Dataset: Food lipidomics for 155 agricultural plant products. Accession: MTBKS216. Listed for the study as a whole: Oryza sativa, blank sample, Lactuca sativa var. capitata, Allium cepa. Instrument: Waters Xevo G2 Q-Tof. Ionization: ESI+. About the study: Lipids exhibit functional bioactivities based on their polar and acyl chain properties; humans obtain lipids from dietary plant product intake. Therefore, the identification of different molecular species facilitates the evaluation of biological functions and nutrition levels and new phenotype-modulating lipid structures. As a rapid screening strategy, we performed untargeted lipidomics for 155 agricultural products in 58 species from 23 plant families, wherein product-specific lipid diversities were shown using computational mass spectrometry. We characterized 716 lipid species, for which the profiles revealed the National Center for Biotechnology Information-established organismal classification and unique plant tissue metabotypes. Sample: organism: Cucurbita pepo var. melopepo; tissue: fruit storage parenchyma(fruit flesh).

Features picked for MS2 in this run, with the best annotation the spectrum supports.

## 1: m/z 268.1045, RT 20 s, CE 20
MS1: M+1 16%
strong (33-100%): [136.0628 [C5H6N5+ (C5H8O4 lost)]]
weak (0-8%): [109.0514 [C4H5N4+ (C6H9NO4 lost)], 119.0352, 137.0625, 139.0633]
-> C10H14N5O4+; most likely C10H13N5O4 as [M+H]+. No structure assigned. Class: Purine nucleosides. Confidence 0.98.
Candidates for C10H13N5O4 [M+H]+, with the chance of each: Adenosine, Nc1ncnc2c1ncn2C1OC(CO)C(O)C1O: 30%; Nc1ncnc2c1ncn2C(CO)OC(C=O)CO: 5%; 4-(6-aminopurin-9-yl)-2-(hydroxymethyl)oxolane-3,4-diol, Nc1ncnc2c1ncn2C1(O)COC(CO)C1O: 5%; 2-(hydroxymethyl)-5-(2-imino-1H-purin-9-yl)oxolane-3,4-diol, N=c1nc2c(c[nH]1)ncn2C1OC(CO)C(O)C1O: 3%; not listed: 57%

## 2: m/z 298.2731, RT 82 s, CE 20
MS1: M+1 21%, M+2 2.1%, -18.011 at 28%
strong (33-100%): [280.2616 [C18H34NO+ (H2O lost)]]
medium (8-33%): [100.0694, 107.0823, 109.0871, 109.0970, 122.1042, 133.1060, 135.1097, 250.2555, 251.2583, 262.2406, 281.2567]
weak (0-8%): [105.0741, 110.0996, 111.0830, 122.0932, 135.1205, 252.2731]
-> Ion formula C18H36NO2+; adduct and structure open. Confidence 0.91.

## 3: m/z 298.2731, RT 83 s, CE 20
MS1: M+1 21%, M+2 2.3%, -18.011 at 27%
strong (33-100%): [262.2541 [C18H32N+ (2 H2O lost)], 280.2619 [C18H34NO+ (H2O lost)]]
medium (8-33%): [105.0703 [C8H9+ (C10H27NO2 lost)], 108.0826, 109.1052, 112.0719, 119.0856 [C9H11+ (C9H25NO2 lost)], 121.1034, 122.1008, 131.0919, 135.1167 [C10H15+ (C8H21NO2 lost)], 250.2538 [C17H32N+ (CH4O2 lost)], 251.2518, 253.0745, 280.2814]
weak (0-8%): [107.0855 [C8H11+ (C10H25NO2 lost)], 281.2570, 281.2731]
-> Ion formula C18H36NO2+; adduct and structure open. Confidence 0.95.

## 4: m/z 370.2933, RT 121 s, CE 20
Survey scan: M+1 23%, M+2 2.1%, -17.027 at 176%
strong (33-100%): [107.0849 [C8H11+], 109.1011 [C8H13+], 121.0972, 121.1045, 131.0889, 133.1035, 135.1156 [C10H15+], 145.1024 [C11H13+], 147.1152, 159.1223, 161.1335 [C12H17+], 261.2237 [C18H29O+ (C3H11NO3 lost)]]
medium (8-33%): [105.0822, 123.1198, 132.0905, 149.1376, 173.1348, 201.1647 [C15H21+ (C6H19NO4 lost)]]
-> C21H40NO4+; most likely C21H36O4 as [M+NH4]+. No structure assigned. Confidence 0.95.

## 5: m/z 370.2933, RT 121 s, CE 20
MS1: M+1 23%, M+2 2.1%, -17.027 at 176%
strong (33-100%): [107.0865 [C8H11+], 109.1010 [C8H13+], 121.0983, 121.1051, 123.1165 [C9H15+], 131.0909, 135.1178 [C10H15+], 147.1170 [C11H15+], 161.1317 [C12H17+], 261.2217 [C18H29O+ (C3H11NO3 lost)]]
medium (8-33%): [119.0861 [C9H11+], 133.0865, 145.0988, 149.1335 [C11H17+], 173.1346, 243.2088 [C18H27+ (C3H13NO4 lost)], 243.2218, 335.2610 [C21H35O3+ (H2O + NH3 lost)]]
-> Ion formula C21H40NO4+; adduct and structure open. Confidence 1.00.

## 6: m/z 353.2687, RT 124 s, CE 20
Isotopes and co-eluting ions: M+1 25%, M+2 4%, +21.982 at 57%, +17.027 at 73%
strong (33-100%): [107.0871 [C8H11+], 121.1028 [C9H13+], 131.0854 [C10H11+], 161.1332 [C12H17+ (C9H20O4 lost)], 261.2242]
medium (8-33%): [105.0680, 105.0768, 109.1017 [C8H13+], 119.0861 [C9H11+], 119.1079 [C6H15O2+], 123.1199, 133.1044, 145.1066, 147.1183 [C11H15+], 159.1172 [C12H15+ (C9H22O4 lost)], 173.1382, 175.1475 [C13H19+ (C8H18O4 lost)], 262.2285]
-> C21H37O4+; most likely C21H36O4 as [M+H]+. No structure assigned. Confidence 1.00.

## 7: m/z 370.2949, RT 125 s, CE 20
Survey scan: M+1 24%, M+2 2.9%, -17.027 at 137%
strong (33-100%): [107.0857 [C8H11+], 109.0937, 109.1019 [C8H13+], 117.0677, 215.1863]
medium (8-33%): [105.0728, 121.1101, 123.1185 [C9H15+], 133.1027 [C10H13+], 134.8760, 135.1170 [C10H15+], 136.1193, 145.0999 [C11H13+], 161.1333 [C12H17+], 179.0793, 187.1477 [C14H19+ (C7H21NO4 lost)], 261.2213 [C18H29O+ (C3H11NO3 lost)], 262.2269]
-> Ion formula C21H40NO4+; adduct and structure open. Another ion of the same compound would help confirm this. Confidence 0.98.

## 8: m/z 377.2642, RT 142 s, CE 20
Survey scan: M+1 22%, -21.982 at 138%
strong (33-100%): [118.0398, 137.0816 [C5H13O4+]]
-> Ion formula C21H38NaO4+; adduct and structure open. Another ion of the same compound would help confirm this. Confidence 0.94.

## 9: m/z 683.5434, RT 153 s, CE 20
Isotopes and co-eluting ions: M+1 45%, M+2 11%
strong (33-100%): [353.2635 [C19H38NaO4+]]
weak (0-8%): [354.2656]
-> Ion formula C38H76NaO8+; adduct and structure open. Confidence 0.99.

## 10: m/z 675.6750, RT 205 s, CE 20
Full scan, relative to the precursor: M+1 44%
strong (33-100%): [338.3413 [C22H44NO+]]
medium (8-33%): [303.3066 [C22H39+], 321.3146 [C22H41O+], 339.3405]
weak (0-8%): [100.0753, 107.0870, 111.1175 [C8H15+], 114.0930, 121.1028, 135.1188, 149.1340 [C11H17+], 191.1747 [C9H23N2O2+], 207.2145, 233.2330, 322.3202, 340.3505]
-> Ion formula C44H87N2O2+; adduct and structure open. Confidence 0.99.

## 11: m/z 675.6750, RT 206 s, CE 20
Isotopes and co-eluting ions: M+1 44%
strong (33-100%): [338.3410 [C22H44NO+]]
medium (8-33%): [135.1178 [C10H15+], 303.3026, 321.3130 [C22H41O+], 339.3469]
weak (0-8%): [107.0886, 109.0986, 111.0800 [C7H11O+], 111.1174 [C8H15+], 149.1332 [C11H17+], 304.3075, 322.3116 [C21H40NO+], 340.3438]
-> Ion formula C44H87N2O2+; adduct and structure open. Confidence 0.99.

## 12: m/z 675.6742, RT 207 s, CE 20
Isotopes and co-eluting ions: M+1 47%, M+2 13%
strong (33-100%): [338.3413 [C22H44NO+]]
medium (8-33%): [303.3045 [C22H39+], 321.3107, 339.3440]
weak (0-8%): [111.1165, 121.1016 [C9H13+], 123.1134, 135.1154 [C10H15+], 322.3170, 339.3579]
-> Ion formula C44H87N2O2+; adduct and structure open. Class: Fatty Acyls. Confidence 0.99.

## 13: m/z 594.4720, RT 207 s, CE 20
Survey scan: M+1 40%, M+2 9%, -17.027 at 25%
strong (33-100%): [397.3823 [C29H49+ (C6H15NO6 lost)], 398.3871]
medium (8-33%): [127.0401 [C6H7O3+], 145.0518, 147.1179 [C11H15+], 149.1332 [C11H17+], 161.1336 [C12H17+], 163.0614 [C6H11O5+], 175.1506, 203.1812 [C15H23+], 215.1831, 243.2077, 398.3516]
weak (0-8%): [109.1041, 135.1182 [C10H15+], 189.1629 [C14H21+], 315.3104, 329.3185 [C24H41+]]
-> Ion formula C35H64NO6+; adduct and structure open. Confidence 0.99.

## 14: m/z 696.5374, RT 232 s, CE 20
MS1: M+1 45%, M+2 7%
strong (33-100%): [262.2530 [C18H32N+]]
medium (8-33%): [263.2561, 516.4654 [C30H62NO5+ (C10H12O3 lost)], 517.4756 [C38H61+ (C2H13NO8 lost)], 518.4788 [C30H64NO5+ (C10H10O3 lost)], 696.5381 [C40H74NO8+ (precursor)]]
weak (0-8%): [107.0962, 127.0356, 245.2336, 250.2570, 251.2415, 263.2444, 264.2639, 272.2553, 280.2664, 516.4898, 519.5040]
-> Ion formula C40H74NO8+; adduct and structure open. Class: Sphingolipids. Confidence 1.00.

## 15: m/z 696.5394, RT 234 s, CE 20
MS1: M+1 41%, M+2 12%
strong (33-100%): [262.2530 [C18H32N+]]
medium (8-33%): [263.2545, 280.2621 [C18H34NO+], 516.4821 [C34H62NO2+ (C6H12O6 lost)], 517.4760 [C38H61+ (C2H13NO8 lost)], 518.4903 [C34H64NO2+ (C6H10O6 lost)], 696.5417 [C40H74NO8+ (precursor)]]
weak (0-8%): [233.2273 [C17H29+], 243.1454, 250.2515 [C17H32N+], 263.2702, 264.2654, 272.2599 [C16H34NO2+], 294.2501, 534.4992 [C38H64N+ (C2H10O8 lost)]]
-> Ion formula C40H74NO8+; adduct and structure open. Confidence 1.00.

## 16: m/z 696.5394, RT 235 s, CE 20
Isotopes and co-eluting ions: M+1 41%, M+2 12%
strong (33-100%): [262.2537 [C18H32N+]]
medium (8-33%): [263.2579, 280.2612 [C18H34NO+], 516.4729, 696.5338 [C40H74NO8+ (precursor)]]
weak (0-8%): [245.2191, 272.2652, 517.4806, 518.4855, 518.5092, 534.4884 [C34H64NO3+ (C6H10O5 lost)]]
-> Ion formula C40H74NO8+; adduct and structure open. Confidence 1.00.

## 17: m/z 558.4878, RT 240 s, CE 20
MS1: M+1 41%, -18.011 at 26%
strong (33-100%): [262.2527 [C18H32N+]]
medium (8-33%): [263.2565, 280.2664 [C18H34NO+], 540.4781 [C36H62NO2+ (H2O lost)]]
weak (0-8%): [133.0993, 250.2555 [C17H32N+], 522.4650]
-> Ion formula C36H64NO3+; adduct and structure open. Class: Fatty Acyls. Confidence 0.99.

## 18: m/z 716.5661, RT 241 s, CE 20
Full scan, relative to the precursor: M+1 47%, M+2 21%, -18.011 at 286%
strong (33-100%): [536.5054 [C34H66NO3+ (C6H12O6 lost)], 537.5047 [C38H65O+ (C2H13NO8 lost)], 554.5128 [C34H68NO4+ (C6H10O5 lost)]]
medium (8-33%): [272.2557 [C16H34NO2+], 282.2802 [C18H36NO+], 283.2925, 349.2730 [C22H37O3+], 536.4821 [C37H62NO+ (C3H16O8 lost)], 555.5220]
weak (0-8%): [107.0864 [C8H11+], 109.1020, 149.1322 [C11H17+], 264.2715, 350.3279, 518.4855, 538.5010, 555.4963 [C34H67O5+ (C6H11NO4 lost)], 556.5334 [C34H70NO4+ (C6H8O5 lost)]]
-> C40H78NO9+; most likely C40H77NO9 as [M+H]+. No structure assigned. Confidence 0.94.

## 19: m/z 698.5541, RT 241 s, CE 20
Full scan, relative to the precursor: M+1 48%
strong (33-100%): [262.2516 [C18H32N+]]
medium (8-33%): [263.2590, 500.4806 [C34H62NO+ (C6H14O7 lost)], 518.4910 [C34H64NO2+ (C6H12O6 lost)], 680.5214, 680.5569]
weak (0-8%): [250.2500, 270.0344, 280.2549, 280.2667, 500.5005, 502.4869 [C30H64NO4+ (C10H12O4 lost)], 519.4995, 519.5217, 681.5446]
-> C40H76NO8+; most likely C40H75NO8 as [M+H]+. No structure assigned. Class: Sphingolipids. Confidence 0.96.

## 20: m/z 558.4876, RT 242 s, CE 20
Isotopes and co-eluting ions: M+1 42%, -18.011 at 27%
strong (33-100%): [262.2528 [C18H32N+]]
medium (8-33%): [263.2554, 280.2643 [C18H34NO+], 540.4756 [C36H62NO2+ (H2O lost)]]
weak (0-8%): [105.0692, 121.1006, 250.2550 [C17H32N+], 522.4533, 541.4766]
-> Ion formula C36H64NO3+; adduct and structure open. Class: Fatty Acyls. Confidence 0.99.
